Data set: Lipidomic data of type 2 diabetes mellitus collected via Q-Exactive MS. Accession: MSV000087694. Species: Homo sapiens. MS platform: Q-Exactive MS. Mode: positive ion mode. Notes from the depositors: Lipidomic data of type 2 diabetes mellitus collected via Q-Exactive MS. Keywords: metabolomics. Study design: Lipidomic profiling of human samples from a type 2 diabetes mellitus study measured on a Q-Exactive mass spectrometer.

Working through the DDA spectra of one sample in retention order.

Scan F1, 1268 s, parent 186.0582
74.0970 1
88.0222 2 C3H6NS+ (loss of C5H6O2)
93.0578 4 C6H7N+•
106.0655 14 C7H8N+ (loss of CH4O2S)
126.0916 1 C7H12NO+ (loss of COS)
126.1279 1
130.1592 4
168.0476 4 C8H10NOS+ (loss of H2O)
186.0581 100 C8H12NO2S+ (precursor)
-> Best ion formula, uncertain: C8H12NO2S+. Confidence 0.62.

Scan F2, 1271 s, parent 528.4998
57.0707 72 C4H9+
71.0862 100 C5H11+
85.1017 61 C6H13+
101.0601 47 C5H9O2+
111.0444 45 C6H7O2+
129.0548 53 C6H9O3+
147.0654 26 C6H11O4+
311.2570 42
469.3273 28
511.4728 36 C32H63O4+ (loss of NH3)
-> Likely formula C32H62O4 ([M+NH4]+, ion C32H66NO4+). Likely class: Fatty Acyls. Confidence 0.97.
Candidates for C32H62O4 [M+NH4]+, with the chance of each: 0.23 bis(11-methyldodecyl) hexanedioate, CC(C)CCCCCCCCCCOC(=O)CCCCC(=O)OCCCCCCCCCCC(C)C; 0.06 ditridecyl hexanedioate, CCCCCCCCCCCCCOC(=O)CCCCC(=O)OCCCCCCCCCCCCC; 0.05 bis(3-butylnonyl) hexanedioate, CCCCCCC(CCCC)CCOC(=O)CCCCC(=O)OCCC(CCCC)CCCCCC; 0.66 not listed

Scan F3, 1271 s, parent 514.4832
57.0707 76 C4H9+
71.0862 100 C5H11+
85.1018 53 C6H13+
101.0602 40 C5H9O2+
111.0444 47 C6H7O2+
129.0547 62 C6H9O3+
147.0652 30 C6H11O4+
297.2430 29
311.2579 25
497.4557 42
-> Likely formula C31H60O4 ([M+NH4]+, ion C31H64NO4+). Likely class: Fatty Acyls. Confidence 0.99.
Candidates for C31H60O4 [M+NH4]+, with the chance of each: 0.11 1-O-dodecyl 6-O-tridecyl hexanedioate, CCCCCCCCCCCCCOC(=O)CCCCC(=O)OCCCCCCCCCCCC; 0.04 CC(C)CCCCCCCCCCOC(=O)CCCCC(=O)OCCCCCCCCCC(C)C (in silico); 0.85 not listed

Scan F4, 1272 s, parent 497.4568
57.0707 96 C4H9+
71.0863 100 C5H11+
73.0291 26 C3H5O2+
85.1017 65 C6H13+
99.1173 16 C7H15+
101.0602 52 C5H9O2+
111.0444 49 C6H7O2+
129.0546 53 C6H9O3+
147.0651 26 C6H11O4+
297.2427 21 C18H33O3+
-> Ion formula C31H61O4+; adduct and structure open. Likely class: Fatty Acyls. Confidence 0.99.

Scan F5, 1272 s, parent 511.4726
57.0707 87 C4H9+
71.0863 100 C5H11+
73.0291 16 C3H5O2+
85.1017 61 C6H13+
101.0602 35 C5H9O2+
111.0443 37 C6H7O2+
129.0545 48 C6H9O3+
147.0650 26 C6H11O4+
311.2580 34
469.3271 16
-> Ion formula C32H63O4+; adduct and structure open. Confidence 0.99.

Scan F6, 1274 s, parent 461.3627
57.0707 62 C4H9+
59.0611 6
71.0862 89 C5H11+
85.1017 100 C6H13+
92.0218 3
99.1174 7 C7H15+
141.1642 5 C10H21+
149.0234 87 C8H5O3+
167.0339 4 C8H7O4+
359.0288 4
-> Ion formula C29H49O4+; adduct and structure open. Likely class: Benzene and substituted derivatives. Confidence 1.00.

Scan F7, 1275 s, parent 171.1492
68.0502 3
70.0659 10 C4H8N+ (loss of C5H11NO)
72.0451 49 C3H6NO+ (loss of C6H13N)
83.0861 14 C6H11+ (loss of C3H8N2O)
84.0813 4 C5H10N+ (loss of C4H9NO)
89.0715 69 C3H9N2O+ (loss of C6H10)
110.0967 8 C7H12N+ (loss of C2H7NO)
111.0921 19 C6H11N2+ (loss of C3H8O)
112.1123 8 C7H14N+ (loss of C2H5NO)
171.1490 100 C9H19N2O+ (precursor)
-> Likely formula C9H18N2O ([M+H]+, ion C9H19N2O+). Confidence 0.92.
Candidates for C9H18N2O [M+H]+, with the chance of each: 0.28 3-Cyclohexyl-1,1-dimethylurea, CN(C)C(=O)NC1CCCCC1; 0.72 not listed

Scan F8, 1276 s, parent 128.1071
59.0611 3
69.0342 2
70.0658 70 C4H8N+ (loss of C3H6O)
82.0656 3
83.0862 3 C6H11+ (loss of CH3NO)
84.0813 8 C5H10N+ (loss of C2H4O)
86.0606 3 C4H8NO+ (loss of C3H6)
110.0967 5 C7H12N+ (loss of H2O)
111.0920 3
128.1071 100 C7H14NO+ (precursor)
-> Ion formula C7H14NO+; adduct and structure open. Confidence 0.99.

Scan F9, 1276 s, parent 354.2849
57.0707 3
59.0500 21 C3H7O+
87.0446 12 C4H7O2+
89.0603 3
101.0965 3
103.0758 100 C5H11O2+
119.0703 4
163.1330 2
175.1328 7 C9H19O3+ (loss of C8H21NO3)
354.2863 4 C17H40NO6+ (precursor)
-> Likely formula C17H36O6 ([M+NH4]+, ion C17H40NO6+). Confidence 0.95.
Candidates for C17H36O6 [M+NH4]+, with the chance of each: 0.42 CCCCOCCOCCOCOCCOCCOCCCC; 0.58 not listed

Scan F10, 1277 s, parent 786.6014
60.0816 4 C3H10N+
86.0970 22 C5H12N+
92.0230 2
104.1075 1
125.0001 11 C2H6O4P+
184.0734 100 C5H15NO4P+
185.0768 4
238.9994 1
786.6022 6 C44H85NO8P+ (precursor)
-> [M+H]+ of PC 36:2, C44H84NO8P (rule-based lipid annotation).

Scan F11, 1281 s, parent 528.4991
57.0707 82 C4H9+
71.0863 100 C5H11+
73.0292 12 C3H5O2+
85.1018 83 C6H13+
101.0603 42 C5H9O2+
111.0444 35 C6H7O2+
129.0547 48 C6H9O3+
147.0653 26 C6H11O4+
311.2577 71
511.4691 40
-> Likely formula C32H62O4 ([M+NH4]+, ion C32H66NO4+). Likely class: Fatty Acyls. Confidence 0.98.
Candidates for C32H62O4 [M+NH4]+, with the chance of each: 0.23 bis(11-methyldodecyl) hexanedioate, CC(C)CCCCCCCCCCOC(=O)CCCCC(=O)OCCCCCCCCCCC(C)C; 0.06 ditridecyl hexanedioate, CCCCCCCCCCCCCOC(=O)CCCCC(=O)OCCCCCCCCCCCCC; 0.05 bis(3-butylnonyl) hexanedioate, CCCCCCC(CCCC)CCOC(=O)CCCCC(=O)OCCC(CCCC)CCCCCC; 0.66 not listed

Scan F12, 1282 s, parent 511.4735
57.0707 86 C4H9+
71.0863 100 C5H11+
85.1018 69 C6H13+
101.0601 36 C5H9O2+
111.0443 42 C6H7O2+
129.0547 57 C6H9O3+
147.0648 25 C6H11O4+
238.9994 30
311.2572 39
469.3298 18
-> Ion formula C32H63O4+; adduct and structure open. Likely class: Fatty Acyls. Confidence 0.99.

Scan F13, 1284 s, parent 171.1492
55.0549 3 C4H7+ (loss of C5H12N2O)
70.0659 7 C4H8N+ (loss of C5H11NO)
72.0451 47 C3H6NO+ (loss of C6H13N)
83.0861 13 C6H11+ (loss of C3H8N2O)
84.0814 4 C5H10N+ (loss of C4H9NO)
89.0715 68 C3H9N2O+ (loss of C6H10)
110.0968 7 C7H12N+ (loss of C2H7NO)
111.0920 16 C6H11N2+ (loss of C3H8O)
112.1124 6 C7H14N+ (loss of C2H5NO)
171.1490 100 C9H19N2O+ (precursor)
-> Likely formula C9H18N2O ([M+H]+, ion C9H19N2O+). Confidence 0.92.
Candidates for C9H18N2O [M+H]+, with the chance of each: 0.28 3-Cyclohexyl-1,1-dimethylurea, CN(C)C(=O)NC1CCCCC1; 0.72 not listed

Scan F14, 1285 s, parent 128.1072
59.0611 3
69.0341 3
70.0659 90 C4H8N+ (loss of C3H6O)
83.0863 4 C6H11+ (loss of CH3NO)
84.0815 8 C5H10N+ (loss of C2H4O)
86.0607 4 C4H8NO+ (loss of C3H6)
88.0761 3
110.0967 5 C7H12N+ (loss of H2O)
111.0919 4
128.1071 100 C7H14NO+ (precursor)
-> Ion formula C7H14NO+; adduct and structure open. Confidence 0.99.

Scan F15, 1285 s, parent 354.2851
57.0707 3
59.0500 21 C3H7O+
87.0447 13 C4H7O2+
101.0966 3
103.0758 100 C5H11O2+
119.0704 4
163.1333 3
175.1331 7 C9H19O3+ (loss of C8H21NO3)
325.1531 4
354.2857 4 C17H40NO6+ (precursor)
-> Likely formula C17H36O6 ([M+NH4]+, ion C17H40NO6+). Likely class: Organooxygen compounds. Confidence 0.95.
Candidates for C17H36O6 [M+NH4]+, with the chance of each: 0.42 CCCCOCCOCCOCOCCOCCOCCCC; 0.58 not listed

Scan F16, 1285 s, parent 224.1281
58.0659 10 C3H8N+ (loss of C9H10O3)
60.0814 6 C3H10N+ (loss of C9H8O3)
79.0549 12 C6H7+ (loss of C6H11NO3)
91.0547 5 C7H7+ (loss of C5H11NO3)
93.0704 33 C7H9+ (loss of C5H9NO3)
116.9682 6
121.0651 19 C8H9O+ (loss of C4H9NO2)
149.0235 5
165.0546 45 C9H9O3+ (loss of C3H9N)
224.1279 100 C12H18NO3+ (precursor)
-> Ion formula C12H18NO3+; adduct and structure open. Confidence 1.00.
Candidates for C12H18NO3 [M]+, with the chance of each: 0.10 tyrosine betaine, C[N+](C)(C)C(Cc1ccc(O)cc1)C(=O)O; 0.05 C[N+](C)(C)CC(OC(=O)O)c1ccccc1 (in silico); 0.85 not listed

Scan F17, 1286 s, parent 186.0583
93.0577 3 C6H7N+•
106.0655 13 C7H8N+ (loss of CH4O2S)
130.1590 2
168.0473 4
186.0580 100 C8H12NO2S+ (precursor)
-> Ion formula C8H12NO2S+; adduct and structure open. Possibly formed in the source. Confidence 0.90.

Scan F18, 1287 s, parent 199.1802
62.9825 22
72.0450 8 C3H6NO+ (loss of C8H17N)
74.0971 100 C4H12N+ (loss of C7H11NO)
98.0969 34 C6H12N+ (loss of C5H11NO)
98.9759 13
100.0761 33 C5H10NO+ (loss of C6H13N)
106.0653 13 C7H8N+ (loss of C4H15NO)
116.9860 9
180.1491 8
199.1806 45 C11H23N2O+ (precursor)
-> Likely formula C11H22N2O ([M+H]+, ion C11H23N2O+). Confidence 0.94.
Candidates for C11H22N2O [M+H]+, with the chance of each: 0.13 3-cyclohexyl-1,1-diethylurea, CCN(CC)C(=O)NC1CCCCC1; 0.87 not listed

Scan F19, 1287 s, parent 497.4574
57.0707 100 C4H9+
58.0659 17
71.0863 100 C5H11+
83.0496 13 C5H7O+
85.1017 77 C6H13+
101.0602 55 C5H9O2+
111.0444 52 C6H7O2+
129.0546 63 C6H9O3+
147.0648 29 C6H11O4+
297.2427 27 C18H33O3+
-> Ion formula C31H61O4+; adduct and structure open. Likely class: Fatty Acyls. Confidence 0.99.

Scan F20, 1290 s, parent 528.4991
57.0707 81 C4H9+
71.0863 100 C5H11+
85.1018 69 C6H13+
101.0601 35 C5H9O2+
111.0444 42 C6H7O2+
129.0548 56 C6H9O3+
147.0653 24 C6H11O4+
311.2563 42
329.2676 12
511.4698 27
-> Likely formula C32H62O4 ([M+NH4]+, ion C32H66NO4+). Likely class: Fatty Acyls. Confidence 0.99.
Candidates for C32H62O4 [M+NH4]+, with the chance of each: 0.23 bis(11-methyldodecyl) hexanedioate, CC(C)CCCCCCCCCCOC(=O)CCCCC(=O)OCCCCCCCCCCC(C)C; 0.06 ditridecyl hexanedioate, CCCCCCCCCCCCCOC(=O)CCCCC(=O)OCCCCCCCCCCCCC; 0.05 bis(3-butylnonyl) hexanedioate, CCCCCCC(CCCC)CCOC(=O)CCCCC(=O)OCCC(CCCC)CCCCCC; 0.66 not listed

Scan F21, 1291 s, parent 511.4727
57.0707 78 C4H9+
71.0863 100 C5H11+
85.1017 62 C6H13+
101.0602 39 C5H9O2+
111.0445 35 C6H7O2+
113.1328 12 C8H17+
129.0548 38 C6H9O3+
147.0651 22 C6H11O4+
238.9998 17
311.2569 30
-> Ion formula C32H63O4+; adduct and structure open. Likely class: Fatty Acyls. Confidence 0.99.

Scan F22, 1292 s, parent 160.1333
58.0659 6 C3H8N+ (loss of C5H10O2)
71.0610 5
72.0451 51 C3H6NO+ (loss of C5H12O)
72.0815 14 C4H10N+ (loss of C4H8O2)
84.0814 100 C5H10N+ (loss of C3H8O2)
98.9847 10
114.1029 8
142.0981 9
142.1227 99 C8H16NO+ (loss of H2O)
143.0814 12
-> Ion formula C8H18NO2+; adduct and structure open. Confidence 1.00.

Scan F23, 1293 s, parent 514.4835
57.0707 100 C4H9+
71.0863 100 C5H11+
85.1018 68 C6H13+
101.0602 45 C5H9O2+
111.0441 51 C6H7O2+
129.0548 46 C6H9O3+
147.0650 28 C6H11O4+
297.2430 25
311.2575 29
497.4534 25
-> Likely formula C31H60O4 ([M+NH4]+, ion C31H64NO4+). Likely class: Fatty Acyls. Confidence 0.99.
Candidates for C31H60O4 [M+NH4]+, with the chance of each: 0.11 1-O-dodecyl 6-O-tridecyl hexanedioate, CCCCCCCCCCCCCOC(=O)CCCCC(=O)OCCCCCCCCCCCC; 0.04 CC(C)CCCCCCCCCCOC(=O)CCCCC(=O)OCCCCCCCCCC(C)C (in silico); 0.85 not listed

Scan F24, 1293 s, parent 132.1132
71.0611 42 C3H7N2+ (loss of C2H7NO)
72.0451 45 C3H6NO+ (loss of C2H8N2)
72.0814 81 C4H10N+ (loss of CH4N2O)
86.0970 30
88.0221 23
90.9165 12
90.9529 16
92.0230 12
114.1028 100 C5H12N3+ (loss of H2O)
115.0868 11 C5H11N2O+ (loss of NH3)
-> Ion formula C5H14N3O+; adduct and structure open. Confidence 1.00.

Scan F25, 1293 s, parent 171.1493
55.0551 3 C4H7+ (loss of C5H12N2O)
70.0658 8 C4H8N+ (loss of C5H11NO)
72.0451 49 C3H6NO+ (loss of C6H13N)
83.0861 14 C6H11+ (loss of C3H8N2O)
84.0814 4 C5H10N+ (loss of C4H9NO)
89.0715 68 C3H9N2O+ (loss of C6H10)
110.0968 6 C7H12N+ (loss of C2H7NO)
111.0921 12 C6H11N2+ (loss of C3H8O)
112.1121 4 C7H14N+ (loss of C2H5NO)
171.1490 100 C9H19N2O+ (precursor)
-> Likely formula C9H18N2O ([M+H]+, ion C9H19N2O+). Confidence 0.92.
Candidates for C9H18N2O [M+H]+, with the chance of each: 0.28 3-Cyclohexyl-1,1-dimethylurea, CN(C)C(=O)NC1CCCCC1; 0.72 not listed

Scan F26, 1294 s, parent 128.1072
70.0659 100 C4H8N+ (loss of C3H6O)
82.0659 3
83.0862 3
84.0815 6 C5H10N+ (loss of C2H4O)
86.0606 4
88.0763 2
110.0966 5 C7H12N+ (loss of H2O)
111.0921 3
112.1000 2
128.1071 84 C7H14NO+ (precursor)
-> Ion formula C7H14NO+; adduct and structure open. Confidence 0.99.

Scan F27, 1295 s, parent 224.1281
58.0660 10 C3H8N+ (loss of C9H10O3)
60.0816 7 C3H10N+ (loss of C9H8O3)
79.0549 11 C6H7+ (loss of C6H11NO3)
91.0546 6 C7H7+ (loss of C5H11NO3)
92.0196 1
93.0704 32 C7H9+ (loss of C5H9NO3)
121.0650 16 C8H9O+ (loss of C4H9NO2)
149.0234 1
165.0545 40 C9H9O3+ (loss of C3H9N)
224.1280 100 C12H18NO3+ (precursor)
-> Ion formula C12H18NO3+; adduct and structure open. Confidence 1.00.
Candidates for C12H18NO3 [M]+, with the chance of each: 0.10 tyrosine betaine, C[N+](C)(C)C(Cc1ccc(O)cc1)C(=O)O; 0.05 C[N+](C)(C)CC(OC(=O)O)c1ccccc1 (in silico); 0.85 not listed

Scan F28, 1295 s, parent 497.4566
57.0707 100 C4H9+
71.0863 99 C5H11+
85.1018 72 C6H13+
99.1174 12 C7H15+
101.0601 47 C5H9O2+
111.0443 37 C6H7O2+
129.0546 46 C6H9O3+
147.0651 25 C6H11O4+
297.2425 24
311.2584 16 C19H35O3+ (loss of C12H26O)
-> Ion formula C31H61O4+; adduct and structure open. Likely class: Fatty Acyls. Confidence 0.99.

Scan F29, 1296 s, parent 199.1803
72.0450 9 C3H6NO+ (loss of C8H17N)
74.0972 100 C4H12N+ (loss of C7H11NO)
83.0860 7 C6H11+ (loss of C5H12N2O)
98.0969 33 C6H12N+ (loss of C5H11NO)
98.9758 23
100.0762 34 C5H10NO+ (loss of C6H13N)
116.9860 13
134.9965 8
182.0624 7
199.1806 50 C11H23N2O+ (precursor)
-> Likely formula C11H22N2O ([M+H]+, ion C11H23N2O+). Confidence 0.97.
Candidates for C11H22N2O [M+H]+, with the chance of each: 0.14 3-cyclohexyl-1,1-diethylurea, CCN(CC)C(=O)NC1CCCCC1; 0.86 not listed

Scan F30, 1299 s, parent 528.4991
57.0708 75 C4H9+
71.0862 100 C5H11+
85.1018 62 C6H13+
92.0243 11
101.0602 28 C5H9O2+
111.0446 48 C6H7O2+
129.0544 28 C6H9O3+
147.0651 26 C6H11O4+
311.2573 44
511.4750 36 C32H63O4+ (loss of NH3)
-> Likely formula C32H62O4 ([M+NH4]+, ion C32H66NO4+). Likely class: Fatty Acyls. Confidence 0.98.
Candidates for C32H62O4 [M+NH4]+, with the chance of each: 0.23 bis(11-methyldodecyl) hexanedioate, CC(C)CCCCCCCCCCOC(=O)CCCCC(=O)OCCCCCCCCCCC(C)C; 0.06 ditridecyl hexanedioate, CCCCCCCCCCCCCOC(=O)CCCCC(=O)OCCCCCCCCCCCCC; 0.05 bis(3-butylnonyl) hexanedioate, CCCCCCC(CCCC)CCOC(=O)CCCCC(=O)OCCC(CCCC)CCCCCC; 0.66 not listed
